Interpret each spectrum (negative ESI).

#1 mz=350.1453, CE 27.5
59.0137	5	C2H3O2-
71.0138	20	C3H3O2-
71.0501	8	C4H7O-
88.0403	6	C3H6NO2-
89.0243	4	C3H5O3-
99.0086	3
99.0452	3
146.0822	68	C6H12NO3-
147.0861	2
278.1245	7	C11H20NO7-
350.1452	100	C14H24NO9- (precursor)
Annotation: The ion is C14H24NO9-.

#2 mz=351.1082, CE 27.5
87.0087	56	C3H3O3-
97.0658	11	C6H9O-
121.0295	13	C7H5O2-
130.9983	9	C4H3O5-
146.0372	9	C9H6O2-•
147.0452	11	C9H7O2-
172.0529	7	C11H8O2-•
174.0320	6	C10H6O3-•
175.0764	28	C11H11O2-
190.0639	9	C11H10O3-•
200.0476	16	C12H8O3-•
201.0918	14	C13H13O2-
203.0713	9	C12H11O3-
204.0793	8	C12H12O3-•
217.0867	10	C13H13O3-
219.1025	19	C13H15O3-
227.1072	8
229.0866	46	C14H13O3-
273.0765	28	C15H13O5-
289.1076	6	C16H17O5-
333.0979	13	C17H17O7-
351.1082	100	C17H19O8- (precursor)
Annotation: The ion is C17H19O8-.

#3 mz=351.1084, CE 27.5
87.0088	100	C3H3O3-
122.0376	4
130.9986	56	C4H3O5-
254.0430	49	C11H10O7-•
351.1089	10	C17H19O8- (precursor)
Annotation: The ion is C17H19O8-.

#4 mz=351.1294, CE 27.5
59.0137	15	C2H3O2-
71.0137	14	C3H3O2-
72.9930	4	C2HO3-
75.0086	13	C2H3O3-
85.0294	17	C4H5O2-
87.0087	17	C3H3O3-
89.0243	4	C3H5O3-
95.0137	4	C5H3O2-
99.0088	7	C4H3O3-
101.0607	100	C5H9O2-
113.0244	19	C5H5O3-
122.0613	5
130.9984	5	C4H3O5-
138.0561	4
212.0561	10
249.0611	16	C9H13O8-
351.1296	71	C14H23O10- (precursor)
Annotation: Likely formula C14H24O10 ([M-H]-, ion C14H23O10-).

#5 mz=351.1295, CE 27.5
59.0138	100	C2H3O2-
71.0138	16	C3H3O2-
73.0295	3
89.0244	7	C3H5O3-
101.0244	7	C4H5O3-
113.0244	5	C5H5O3-
119.0351	3
129.0558	19	C6H9O3-
146.0823	9
147.0857	6
161.0454	12	C6H9O5-
291.1084	22	C12H19O8-
Annotation: The ion is C14H23O10-.

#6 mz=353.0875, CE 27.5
59.0137	5	C2H3O2- acetate or sugar cross-ring ion
67.0187	4	C4H3O-
71.0137	4	C3H3O2-
85.0294	14	C4H5O2-
87.0086	4	C3H3O3-
93.0345	26	C6H5O-
111.0452	7	C6H7O2-
134.0375	5
135.0452	85	C8H7O2- (*C=Cc1ccc(O)c(O)c1)
136.0485	4
137.0244	5	C7H5O3-
155.0349	6	C7H7O4-
161.0245	5	C9H5O3- (*C(=O)C=Cc1ccc(O)c(O)c1)
173.0454	100	C7H9O5- (*C1C(O)CC(O)(C(=O)O)CC1O)
174.0483	4
179.0349	77	C9H7O4- caffeate
180.0380	4
191.0560	74	C7H11O6- quinate
353.0871	20	C16H17O9- (precursor)
Annotation: Level 2: Cryptochlorogenic acid | C16H18O9 | [M-H]- | O=C(C=Cc1ccc(O)c(O)c1)OC1C(O)CC(O)(C(=O)O)CC1O.

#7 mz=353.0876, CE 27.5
59.0138	4	C2H3O2- acetate or sugar cross-ring ion
85.0296	8	C4H5O2-
93.0347	3	C6H5O-
134.0373	5
135.0452	59	C8H7O2- (*C=Cc1ccc(O)c(O)c1)
161.0244	4	C9H5O3- (*C(=O)C=Cc1ccc(O)c(O)c1)
173.0450	4	C7H9O5- (*C1CC(O)(C(=O)O)CC(O)C1O)
179.0349	56	C9H7O4- caffeate
180.0385	4
191.0560	100	C7H11O6- quinate
192.0597	4
353.0873	20	C16H17O9- (precursor)
Annotation: Putatively Chlorogenic Acid (C16H18O9, [M-H]-): O=C(C=Cc1ccc(O)c(O)c1)OC1CC(O)(C(=O)O)CC(O)C1O.

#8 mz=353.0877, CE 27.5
59.0137	4
67.0189	4	C4H3O-
71.0138	4	C3H3O2-
85.0295	12	C4H5O2-
87.0086	3	C3H3O3-
93.0346	25	C6H5O-
111.0452	6	C6H7O2-
134.0371	5
135.0452	74	C8H7O2- (*C=Cc1ccc(O)c(O)c1)
136.0483	4
137.0244	5	C7H5O3-
155.0349	4	C7H7O4-
161.0241	3	C9H5O3- (*C(=O)C=Cc1ccc(O)c(O)c1)
173.0454	96	C7H9O5- (*C1C(O)CC(O)(C(=O)O)CC1O)
174.0486	4
179.0349	66	C9H7O4- caffeate
180.0382	5
191.0560	100	C7H11O6- quinate
192.0594	4
353.0876	21	C16H17O9- (precursor)
Annotation: C16H18O9, seen as [M-H]-. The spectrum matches Cryptochlorogenic acid, O=C(C=Cc1ccc(O)c(O)c1)OC1C(O)CC(O)(C(=O)O)CC1O (MSI level 2).

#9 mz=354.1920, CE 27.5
59.0137	12	C2H3O2-
61.9883	100
71.0026	4
85.0293	8	C4H5O2-
95.0590	4
131.0982	4
336.0633	4
Annotation: The ion is C18H28NO6-.

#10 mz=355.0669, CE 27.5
57.0345	13
59.0138	9	C2H3O2-
71.0138	7	C3H3O2-
85.0295	100	C4H5O2-
89.0245	4	C3H5O3-
119.0505	5
129.0195	5
147.0299	7	C5H7O5-
149.0454	5
163.0402	5	C9H7O3-
191.0197	20	C6H7O7-
209.0301	24	C6H9O8-
Annotation: [M-H]- of C15H16O10. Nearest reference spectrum Coumaroyl + C6H9O8, O=C(C=Cc1ccc(O)cc1)OC(C(=O)O)C(O)C(O)C(O)C(=O)O; the fit is partial, so an isomer is as likely. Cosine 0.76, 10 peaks.

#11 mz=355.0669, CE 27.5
57.0345	13
59.0138	8	C2H3O2-
71.0138	5	C3H3O2-
85.0295	100	C4H5O2-
129.0194	7
147.0300	9	C5H7O5-
163.0397	4	C9H7O3-
191.0197	25	C6H7O7-
209.0302	44	C6H9O8-
Annotation: Tentative: Coumaroyl + C6H9O8 (C15H16O10, [M-H]-), O=C(C=Cc1ccc(O)cc1)OC(C(=O)O)C(O)C(O)C(O)C(=O)O, or a close isomer.

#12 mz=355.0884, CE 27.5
59.0137	34	C2H3O2-
71.0138	43	C3H3O2-
72.9931	28	C2HO3-
73.0294	27	C3H5O2-
78.9589	29
85.0295	64	C4H5O2-
87.0086	30	C3H3O3-
89.0244	15	C3H5O3-
95.0138	16	C5H3O2-
99.0087	18	C4H3O3-
101.0243	29	C4H5O3-
113.0245	85	C5H5O3-
131.0348	20	C5H7O4-
161.0457	14	C6H9O5-
175.0249	33	C6H7O6-
179.0556	12	C6H11O6-
193.0723	14	C7H13O6-
200.9032	10
256.8519	19
265.0569	22	C9H13O9-
318.8194	13
355.0871	100	C12H19O12- (precursor)
Annotation: Likely formula C12H20O12 ([M-H]-, ion C12H19O12-).

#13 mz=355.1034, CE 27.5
85.0294	12	C4H5O2-
93.0346	3
111.0087	3
123.0453	16	C7H7O2-
134.0373	12	C8H6O2-•
134.0471	4
137.0607	4	C8H9O2-
149.0608	4	C9H9O2-
173.0454	4	C7H9O5-
174.0165	5
178.0276	6
181.0507	100	C9H9O4-
182.0544	4
191.0354	4
193.0502	18	C10H9O4-
206.0576	3
209.0303	6	C6H9O8-
221.0812	5
355.1040	12	C16H19O9- (precursor)
Annotation: Likely formula C16H20O9 ([M-H]-, ion C16H19O9-).
Structure candidates for C16H20O9 [M-H]-, most likely first: COc1ccc(C(=O)OC2CC(O)(C(=O)O)CC(O)C2O)cc1OC (in silico) 0.13; O=C(CCc1ccc(O)c(O)c1)OC1CC(O)(C(=O)O)CC(O)C1O 0.06; something else 0.81

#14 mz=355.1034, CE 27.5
59.0138	4
85.0294	6	C4H5O2-
132.0220	3
134.0373	60	C8H6O2-•
135.0407	3
137.0243	8	C7H5O3-
149.0608	18	C9H9O2-
160.0165	17
175.0399	26	C10H7O3-
178.0270	32	C9H6O4-•
193.0504	100	C10H9O4-
194.0539	7
Annotation: Feruloyl Hexoside, COc1cc(C=CC(=O)OC2OC(CO)C(O)C(O)C2O)ccc1O or a close isomer (C16H20O9, [M-H]-).
Structure candidates for C16H20O9 [M-H]-, most likely first: Feruloyl Hexoside, COc1cc(C=CC(=O)OC2OC(CO)C(O)C(O)C2O)ccc1O 0.41; something else 0.59

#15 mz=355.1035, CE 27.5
59.0138	10	C2H3O2-
71.0138	5	C3H3O2-
85.0294	7	C4H5O2-
89.0244	4
132.0218	13
134.0374	7
160.0166	65
161.0200	3
175.0400	100	C10H7O3-
176.0431	6
193.0506	18	C10H9O4-
217.0506	6	C12H9O4-
235.0602	3
355.1042	7	C16H19O9- (precursor)
Annotation: Likely formula C16H20O9 ([M-H]-, ion C16H19O9-). Likely class: Cinnamic acids and derivatives.
Structure candidates for C16H20O9 [M-H]-, most likely first: COc1cc(C=CC(=O)OC2C(O)OC(CO)C(O)C2O)ccc1O 0.47; HY-N2723, COc1cc(C=CC(=O)OCC2OC(O)C(O)C(O)C2O)ccc1O 0.04; Feruloyl Hexoside, COc1cc(C=CC(=O)OC2OC(CO)C(O)C(O)C2O)ccc1O 0.04; something else 0.45

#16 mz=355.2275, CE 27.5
122.0373	9
135.0452	25	C8H7O2-
149.0969	9	C10H13O-
161.0970	10	C11H13O-
163.0765	4
163.1129	57	C11H15O-
164.0841	14	C10H12O2-•
164.1160	4
165.0919	9	C10H13O2-
177.0921	78	C11H13O2-
178.0995	20	C11H14O2-•
179.1077	76	C11H15O2-
180.1115	5
191.1077	12	C12H15O2-
193.0869	10	C11H13O3-
298.1572	52	C19H22O3-•
299.1602	8
337.2173	54	C23H29O2-
338.2210	9
340.2040	100	C22H28O3-•
341.2072	12
355.2277	93	C23H31O3- (precursor)
Annotation: Likely formula C23H32O3 ([M-H]-, ion C23H31O3-).

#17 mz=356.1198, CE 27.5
59.0137	6	C2H3O2-
61.9883	100
71.0138	3
85.0296	6	C4H5O2-
131.0714	5	C6H11O3-
182.0535	3
193.0507	3
209.0302	4	C6H9O8-
235.0980	4
293.1239	17
Annotation: Formula only (level 4): ion C12H22NO11-; adduct uncertain.

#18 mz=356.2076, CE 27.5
52.0233	4
59.0135	5	C2H3O2-
61.9883	100
83.0138	7	C4H3O2-
121.0293	10	C7H5O2-
231.0824	3
285.2431	5
293.9913	4
337.0103	4
Annotation: The ion is C18H30NO6-.

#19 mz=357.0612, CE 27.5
121.0294	100	C7H5O2-
122.0326	4
181.0657	7	C13H9O-
225.0557	6	C14H9O3-
313.0712	9	C17H13O6-
357.0611	33	C18H13O8- (precursor)
Annotation: Likely formula C18H14O8 ([M-H]-, ion C18H13O8-).
Structure candidates for C18H14O8 [M-H]-, most likely first: 4-[2-(4-carboxybenzoyl)oxyethoxycarbonyl]benzoic acid, O=C(O)c1ccc(C(=O)OCCOC(=O)c2ccc(C(=O)O)cc2)cc1 0.30; 3-[2-(3-carboxybenzoyl)oxyethoxycarbonyl]benzoic acid, O=C(O)c1cccc(C(=O)OCCOC(=O)c2cccc(C(=O)O)c2)c1 0.05; something else 0.65

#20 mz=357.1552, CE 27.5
55.0188	7	C3H3O-
59.0137	4
75.0087	4
111.0812	3
121.0295	7	C7H5O2-
129.0194	16	C5H5O4-
147.0297	7	C5H7O5-
165.1284	33	C11H17O-
183.1389	100	C11H19O2-
184.1417	6
209.1174	4
227.1287	95	C12H19O4-
228.1312	7
325.0345	4
357.1564	23	C17H25O8- (precursor)
Annotation: Likely formula C17H26O8 ([M-H]-, ion C17H25O8-).
